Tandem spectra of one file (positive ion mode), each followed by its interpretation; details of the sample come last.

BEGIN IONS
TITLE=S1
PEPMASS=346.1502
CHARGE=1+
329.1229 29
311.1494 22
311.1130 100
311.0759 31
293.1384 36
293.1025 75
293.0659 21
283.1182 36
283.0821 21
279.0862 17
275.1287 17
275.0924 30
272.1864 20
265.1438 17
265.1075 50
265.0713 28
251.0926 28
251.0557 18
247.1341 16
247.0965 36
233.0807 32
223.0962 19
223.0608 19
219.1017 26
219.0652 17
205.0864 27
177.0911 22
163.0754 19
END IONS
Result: Ion C15H24NO8+, likely [M+NH4]+ of C15H20O8; structure open. RT = 3.0 min.
Assigned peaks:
- 329.1229: C15H21O8+ (NH3 lost)
- 311.1130: C15H19O7+ (H2O + NH3 lost)
- 293.1025: C15H17O6+ (2 H2O + NH3 lost)
- 283.1182: C14H19O6+ (CH5NO2 lost)
- 283.0821: C13H15O7+ (C2H9NO lost)
- 279.0862: C14H15O6+ (CH9NO2 lost)
- 275.0924: C15H15O5+ (H9NO3 lost)
- 265.1075: C14H17O5+ (CH7NO3 lost)
- 265.0713: C13H13O6+ (C2H11NO2 lost)
- 251.0926: C13H15O5+ (C2H9NO3 lost)
- 251.0557: C12H11O6+ (C3H13NO2 lost)
- 247.0965: C14H15O4+ (CH9NO4 lost)
- 233.0807: C13H13O4+
- 223.0962: C12H15O4+
- 219.1017: C13H15O3+
- 219.0652: C12H11O4+
- 205.0864: C12H13O3+
- 177.0911: C11H13O2+
- 163.0754: C10H11O2+

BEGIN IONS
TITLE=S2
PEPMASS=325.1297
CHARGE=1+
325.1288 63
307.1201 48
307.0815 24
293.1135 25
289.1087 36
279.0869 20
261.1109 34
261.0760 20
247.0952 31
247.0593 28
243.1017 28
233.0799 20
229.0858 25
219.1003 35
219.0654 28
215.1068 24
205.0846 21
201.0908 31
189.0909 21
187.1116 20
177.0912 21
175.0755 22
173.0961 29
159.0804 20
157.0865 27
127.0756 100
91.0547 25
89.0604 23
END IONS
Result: Ion C16H21O7+, likely [M+H]+ of C16H20O7; structure open. RT = 3.1 min.
Assigned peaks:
- 325.1288: C16H21O7+ (precursor)
- 307.1201: C16H19O6+ (H2O lost)
- 289.1087: C16H17O5+ (2 H2O lost)
- 279.0869: C14H15O6+ (C2H6O lost)
- 261.0760: C14H13O5+ (C2H8O2 lost)
- 243.1017: C15H15O3+ (CH6O4 lost)
- 229.0858: C14H13O3+ (C2H8O4 lost)
- 219.0654: C12H11O4+
- 215.1068: C14H15O2+
- 201.0908: C13H13O2+
- 189.0909: C12H13O2+
- 187.1116: C13H15O+
- 177.0912: C11H13O2+
- 175.0755: C11H11O2+
- 173.0961: C12H13O+
- 159.0804: C11H11O+
- 157.0865: C8H13O3+
- 127.0756: C7H11O2+
- 91.0547: C7H7+
- 89.0604: C4H9O2+

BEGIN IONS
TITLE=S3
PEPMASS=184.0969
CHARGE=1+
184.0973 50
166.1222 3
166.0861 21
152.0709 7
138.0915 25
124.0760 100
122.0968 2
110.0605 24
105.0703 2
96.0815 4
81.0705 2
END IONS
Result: Composition C9H14NO3+; not identified further. RT = 3.2 min.
Assigned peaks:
- 184.0973: C9H14NO3+ (precursor)
- 166.0861: C9H12NO2+ (H2O lost)
- 152.0709: C8H10NO2+ (CH4O lost)
- 138.0915: C8H12NO+ (CH2O2 lost)
- 124.0760: C7H10NO+ (C2H4O2 lost)
- 110.0605: C6H8NO+ (C3H6O2 lost)

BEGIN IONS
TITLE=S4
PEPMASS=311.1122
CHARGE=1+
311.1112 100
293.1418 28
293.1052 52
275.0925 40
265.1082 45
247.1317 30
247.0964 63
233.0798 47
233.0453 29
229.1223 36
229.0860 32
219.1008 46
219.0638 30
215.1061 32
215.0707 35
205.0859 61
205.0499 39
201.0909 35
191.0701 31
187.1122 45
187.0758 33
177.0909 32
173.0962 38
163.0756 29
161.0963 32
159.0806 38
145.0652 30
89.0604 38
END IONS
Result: No confident match or formula. RT = 3.1 min

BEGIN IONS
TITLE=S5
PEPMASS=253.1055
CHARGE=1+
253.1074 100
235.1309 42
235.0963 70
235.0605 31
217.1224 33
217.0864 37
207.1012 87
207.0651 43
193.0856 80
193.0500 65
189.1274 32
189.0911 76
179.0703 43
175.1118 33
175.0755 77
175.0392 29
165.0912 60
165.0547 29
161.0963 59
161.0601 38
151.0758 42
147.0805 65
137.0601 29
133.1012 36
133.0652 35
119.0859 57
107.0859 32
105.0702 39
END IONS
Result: Composition C13H17O5+; not identified further. RT = 3.2 min.
Assigned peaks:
- 253.1074: C13H17O5+ (precursor)
- 235.0963: C13H15O4+ (H2O lost)
- 217.0864: C13H13O3+ (2 H2O lost)
- 207.1012: C12H15O3+ (CH2O2 lost)
- 207.0651: C11H11O4+ (C2H6O lost)
- 193.0856: C11H13O3+ (C2H4O2 lost)
- 193.0500: C10H9O4+ (C3H8O lost)
- 189.0911: C12H13O2+ (CH2O2 + H2O lost)
- 179.0703: C10H11O3+ (C3H6O2 lost)
- 175.1118: C12H15O+ (CH2O4 lost)
- 175.0755: C11H11O2+ (C2H6O3 lost)
- 175.0392: C10H7O3+ (C3H10O2 lost)
- 165.0912: C10H13O2+ (C3H4O3 lost)
- 165.0547: C9H9O3+ (C4H8O2 lost)
- 161.0963: C11H13O+ (C2H4O4 lost)
- 161.0601: C10H9O2+ (C3H8O3 lost)
- 151.0758: C9H11O2+
- 147.0805: C10H11O+
- 137.0601: C8H9O2+
- 133.1012: C10H13+
- 133.0652: C9H9O+
- 119.0859: C9H11+
- 107.0859: C8H11+
- 105.0702: C8H9+

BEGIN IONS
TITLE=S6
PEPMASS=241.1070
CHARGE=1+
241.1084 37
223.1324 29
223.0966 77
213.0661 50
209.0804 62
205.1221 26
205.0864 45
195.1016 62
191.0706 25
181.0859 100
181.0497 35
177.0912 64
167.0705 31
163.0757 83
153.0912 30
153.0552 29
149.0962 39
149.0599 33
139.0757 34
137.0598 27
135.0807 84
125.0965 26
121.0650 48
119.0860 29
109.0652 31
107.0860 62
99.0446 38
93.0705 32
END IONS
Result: Ion C12H17O5+, likely [M+H]+ of C12H16O5; structure open. RT = 3.1 min.
Assigned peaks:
- 241.1084: C12H17O5+ (precursor)
- 223.0966: C12H15O4+ (H2O lost)
- 209.0804: C11H13O4+ (CH4O lost)
- 205.0864: C12H13O3+ (2 H2O lost)
- 195.1016: C11H15O3+ (CH2O2 lost)
- 191.0706: C11H11O3+ (CH6O2 lost)
- 181.0859: C10H13O3+ (C2H4O2 lost)
- 181.0497: C9H9O4+ (C3H8O lost)
- 177.0912: C11H13O2+ (CH2O2 + H2O lost)
- 167.0705: C9H11O3+ (C3H6O2 lost)
- 163.0757: C10H11O2+ (C2H6O3 lost)
- 153.0912: C9H13O2+ (C3H4O3 lost)
- 153.0552: C8H9O3+ (C4H8O2 lost)
- 149.0962: C10H13O+ (C2H4O4 lost)
- 149.0599: C9H9O2+ (C3H8O3 lost)
- 139.0757: C8H11O2+
- 137.0598: C8H9O2+
- 135.0807: C9H11O+
- 125.0965: C8H13O+
- 121.0650: C8H9O+
- 119.0860: C9H11+
- 109.0652: C7H9O+
- 107.0860: C8H11+
- 99.0446: C5H7O2+
- 93.0705: C7H9+
Chance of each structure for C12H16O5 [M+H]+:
- 0.16 CMPF, CCCc1oc(CCC(=O)O)c(C(=O)O)c1C
- 0.06 2-carboxyethyl-5-furanpentanoic acid, O=C(O)CCCCc1ccc(CCC(=O)O)o1
- 0.06 3,4-dimethyl-5-carboxyethyl-2-furanpropanoic acid, Cc1c(CCC(=O)O)oc(CCC(=O)O)c1C
- 0.06 3-methyl-5-carboxypropyl-2-furanpropanoic acid, Cc1cc(CCCC(=O)O)oc1CCC(=O)O
- 0.66 not listed

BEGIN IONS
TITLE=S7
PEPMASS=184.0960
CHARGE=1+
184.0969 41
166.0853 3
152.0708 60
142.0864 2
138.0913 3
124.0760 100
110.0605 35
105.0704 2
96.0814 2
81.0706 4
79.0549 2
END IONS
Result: Composition C9H14NO3+; not identified further. RT = 3.0 min.
Assigned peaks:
- 184.0969: C9H14NO3+ (precursor)
- 152.0708: C8H10NO2+ (CH4O lost)
- 124.0760: C7H10NO+ (C2H4O2 lost)
- 110.0605: C6H8NO+ (C3H6O2 lost)

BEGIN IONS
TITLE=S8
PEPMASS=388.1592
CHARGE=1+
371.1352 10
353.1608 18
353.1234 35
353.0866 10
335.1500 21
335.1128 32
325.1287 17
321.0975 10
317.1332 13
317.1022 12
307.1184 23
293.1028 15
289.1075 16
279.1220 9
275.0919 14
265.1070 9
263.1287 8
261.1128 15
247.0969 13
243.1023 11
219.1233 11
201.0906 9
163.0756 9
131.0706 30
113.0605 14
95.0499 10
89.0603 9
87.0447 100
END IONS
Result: Ion C17H26NO9+, likely [M+NH4]+ of C17H22O9; structure open. RT = 3.2 min.
Assigned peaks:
- 371.1352: C17H23O9+ (NH3 lost)
- 353.1234: C17H21O8+ (H2O + NH3 lost)
- 335.1128: C17H19O7+ (2 H2O + NH3 lost)
- 325.1287: C16H21O7+ (CH5NO2 lost)
- 321.0975: C16H17O7+ (CH9NO2 lost)
- 317.1022: C17H17O6+ (H9NO3 lost)
- 307.1184: C16H19O6+ (CH7NO3 lost)
- 293.1028: C15H17O6+ (C2H9NO3 lost)
- 289.1075: C16H17O5+ (CH9NO4 lost)
- 279.1220: C15H19O5+
- 275.0919: C15H15O5+
- 265.1070: C14H17O5+
- 263.1287: C15H19O4+
- 261.1128: C15H17O4+
- 247.0969: C14H15O4+
- 243.1023: C15H15O3+
- 219.1233: C10H19O5+
- 201.0906: C13H13O2+
- 163.0756: C10H11O2+
- 131.0706: C6H11O3+
- 113.0605: C6H9O2+
- 95.0499: C6H7O+
- 89.0603: C4H9O2+
- 87.0447: C4H7O2+

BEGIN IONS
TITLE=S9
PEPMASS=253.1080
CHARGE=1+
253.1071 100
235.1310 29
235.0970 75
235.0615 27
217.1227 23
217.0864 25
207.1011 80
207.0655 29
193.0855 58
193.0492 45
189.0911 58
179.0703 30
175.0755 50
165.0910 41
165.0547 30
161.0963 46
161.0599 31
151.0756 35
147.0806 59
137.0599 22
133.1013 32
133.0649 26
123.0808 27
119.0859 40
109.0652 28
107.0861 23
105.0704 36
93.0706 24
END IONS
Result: Composition C13H17O5+; not identified further. RT = 3.2 min.
Assigned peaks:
- 253.1071: C13H17O5+ (precursor)
- 235.0970: C13H15O4+ (H2O lost)
- 217.0864: C13H13O3+ (2 H2O lost)
- 207.1011: C12H15O3+ (CH2O2 lost)
- 207.0655: C11H11O4+ (C2H6O lost)
- 193.0855: C11H13O3+ (C2H4O2 lost)
- 193.0492: C10H9O4+ (C3H8O lost)
- 189.0911: C12H13O2+ (CH2O2 + H2O lost)
- 179.0703: C10H11O3+ (C3H6O2 lost)
- 175.0755: C11H11O2+ (C2H6O3 lost)
- 165.0910: C10H13O2+ (C3H4O3 lost)
- 165.0547: C9H9O3+ (C4H8O2 lost)
- 161.0963: C11H13O+ (C2H4O4 lost)
- 161.0599: C10H9O2+ (C3H8O3 lost)
- 151.0756: C9H11O2+
- 147.0806: C10H11O+
- 137.0599: C8H9O2+
- 133.1013: C10H13+
- 133.0649: C9H9O+
- 123.0808: C8H11O+
- 119.0859: C9H11+
- 109.0652: C7H9O+
- 107.0861: C8H11+
- 105.0704: C8H9+
- 93.0706: C7H9+

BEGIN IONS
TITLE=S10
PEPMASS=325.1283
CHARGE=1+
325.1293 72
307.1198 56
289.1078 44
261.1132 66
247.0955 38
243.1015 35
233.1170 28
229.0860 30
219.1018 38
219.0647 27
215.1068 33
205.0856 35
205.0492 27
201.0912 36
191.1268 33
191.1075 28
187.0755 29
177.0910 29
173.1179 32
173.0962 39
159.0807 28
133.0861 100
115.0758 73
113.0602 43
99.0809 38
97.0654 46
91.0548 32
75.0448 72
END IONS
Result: Composition C16H21O7+; not identified further. RT = 3.2 min.
Assigned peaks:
- 325.1293: C16H21O7+ (precursor)
- 307.1198: C16H19O6+ (H2O lost)
- 289.1078: C16H17O5+ (2 H2O lost)
- 261.1132: C15H17O4+ (CH2O2 + H2O lost)
- 243.1015: C15H15O3+ (CH6O4 lost)
- 233.1170: C14H17O3+ (C2H4O4 lost)
- 229.0860: C14H13O3+ (C2H8O4 lost)
- 219.1018: C13H15O3+
- 219.0647: C12H11O4+
- 215.1068: C14H15O2+
- 205.0856: C12H13O3+
- 205.0492: C11H9O4+
- 201.0912: C13H13O2+
- 191.1075: C12H15O2+
- 187.0755: C12H11O2+
- 177.0910: C11H13O2+
- 173.1179: C9H17O3+
- 173.0962: C12H13O+
- 159.0807: C11H11O+
- 133.0861: C6H13O3+
- 115.0758: C6H11O2+
- 113.0602: C6H9O2+
- 99.0809: C6H11O+
- 97.0654: C6H9O+
- 91.0548: C7H7+
- 75.0448: C3H7O2+

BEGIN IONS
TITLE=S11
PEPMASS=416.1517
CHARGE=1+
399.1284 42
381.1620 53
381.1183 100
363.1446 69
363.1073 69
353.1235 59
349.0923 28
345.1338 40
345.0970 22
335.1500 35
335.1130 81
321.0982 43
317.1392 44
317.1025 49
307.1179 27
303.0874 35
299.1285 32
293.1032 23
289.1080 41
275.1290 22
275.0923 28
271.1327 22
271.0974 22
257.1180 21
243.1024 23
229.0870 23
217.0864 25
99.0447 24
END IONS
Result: Ion C18H26NO10+, likely [M+NH4]+ of C18H22O10; structure open. RT = 3.2 min.
Assigned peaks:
- 399.1284: C18H23O10+ (NH3 lost)
- 381.1183: C18H21O9+ (H2O + NH3 lost)
- 363.1073: C18H19O8+ (2 H2O + NH3 lost)
- 353.1235: C17H21O8+ (CH5NO2 lost)
- 349.0923: C17H17O8+ (CH9NO2 lost)
- 345.0970: C18H17O7+ (H9NO3 lost)
- 335.1130: C17H19O7+ (CH7NO3 lost)
- 321.0982: C16H17O7+ (C2H9NO3 lost)
- 317.1025: C17H17O6+ (CH9NO4 lost)
- 307.1179: C16H19O6+
- 303.0874: C16H15O6+
- 293.1032: C15H17O6+
- 289.1080: C16H17O5+
- 275.1290: C16H19O4+
- 275.0923: C15H15O5+
- 271.1327: C17H19O3+
- 271.0974: C16H15O4+
- 257.1180: C16H17O3+
- 243.1024: C15H15O3+
- 217.0864: C13H13O3+
- 99.0447: C5H7O2+

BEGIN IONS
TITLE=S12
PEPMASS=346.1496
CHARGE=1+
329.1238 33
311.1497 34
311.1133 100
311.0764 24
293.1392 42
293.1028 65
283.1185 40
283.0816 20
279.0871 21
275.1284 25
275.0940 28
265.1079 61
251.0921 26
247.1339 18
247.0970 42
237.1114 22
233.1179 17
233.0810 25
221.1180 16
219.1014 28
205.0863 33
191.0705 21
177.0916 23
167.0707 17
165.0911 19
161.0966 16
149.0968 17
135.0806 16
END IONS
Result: Ion C15H24NO8+, likely [M+NH4]+ of C15H20O8; structure open. RT = 3.1 min.
Assigned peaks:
- 329.1238: C15H21O8+ (NH3 lost)
- 311.1133: C15H19O7+ (H2O + NH3 lost)
- 293.1028: C15H17O6+ (2 H2O + NH3 lost)
- 283.1185: C14H19O6+ (CH5NO2 lost)
- 283.0816: C13H15O7+ (C2H9NO lost)
- 279.0871: C14H15O6+ (CH9NO2 lost)
- 275.0940: C15H15O5+ (H9NO3 lost)
- 265.1079: C14H17O5+ (CH7NO3 lost)
- 251.0921: C13H15O5+ (C2H9NO3 lost)
- 247.0970: C14H15O4+ (CH9NO4 lost)
- 233.1179: C14H17O3+
- 233.0810: C13H13O4+
- 221.1180: C13H17O3+
- 219.1014: C13H15O3+
- 205.0863: C12H13O3+
- 177.0916: C11H13O2+
- 167.0707: C9H11O3+
- 165.0911: C10H13O2+
- 161.0966: C11H13O+
- 149.0968: C10H13O+
- 135.0806: C9H11O+

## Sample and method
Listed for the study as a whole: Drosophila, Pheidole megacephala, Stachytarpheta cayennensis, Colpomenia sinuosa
MS platform: Q Exactive
This injection: material: seawater dissolved organic matter; method: C18 reverse phase, positive mode, Q Exactive; extract: methanol (100%); latitude and longitude as deposited: 21.64 N, 158.06 W
Title: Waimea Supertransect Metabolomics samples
